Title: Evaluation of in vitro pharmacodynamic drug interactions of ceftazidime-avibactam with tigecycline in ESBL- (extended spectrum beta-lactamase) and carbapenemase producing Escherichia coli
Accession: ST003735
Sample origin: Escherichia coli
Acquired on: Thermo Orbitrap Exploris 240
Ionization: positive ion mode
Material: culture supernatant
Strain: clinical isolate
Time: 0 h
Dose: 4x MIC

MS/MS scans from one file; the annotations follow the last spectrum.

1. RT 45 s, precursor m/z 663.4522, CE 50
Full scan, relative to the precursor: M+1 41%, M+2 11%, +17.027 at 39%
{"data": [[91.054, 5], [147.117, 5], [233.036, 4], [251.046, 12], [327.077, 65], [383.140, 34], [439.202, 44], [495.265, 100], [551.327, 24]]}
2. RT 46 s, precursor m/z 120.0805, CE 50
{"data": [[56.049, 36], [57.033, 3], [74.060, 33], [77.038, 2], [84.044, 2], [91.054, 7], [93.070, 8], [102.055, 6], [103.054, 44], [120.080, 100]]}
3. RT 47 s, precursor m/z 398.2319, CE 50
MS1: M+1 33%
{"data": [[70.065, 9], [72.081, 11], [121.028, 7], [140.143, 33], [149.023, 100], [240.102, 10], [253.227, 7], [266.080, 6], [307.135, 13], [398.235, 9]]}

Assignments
1 (663.4522): Unassigned.
2 (120.0805): Composition C8H10N+; not identified further. May be an in-source fragment.
Annotated peaks: 56.049 C3H6N+ (loss of C5H4); 77.038 C6H5+ (loss of C2H5N); 91.054 C7H7+ (loss of CH3N); 93.070 C7H9+ (loss of HCN); 103.054 C8H7+ (loss of NH3); 120.080 precursor
3 (398.2319): [M+H]+ of C24H31NO4. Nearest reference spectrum Diethylamino hydroxybenzoyl hexyl benzoate, CCCCCCOC(=O)c1ccccc1C(=O)c1ccc(N(CC)CC)cc1O; the fit is partial, so an isomer is as likely. Compound class: Benzene and substituted derivatives.
Annotated peaks: 121.028 C7H5O2+; 149.023 C8H5O3+; 240.102 C15H14NO2+ (loss of C9H18O2); 398.235 precursor
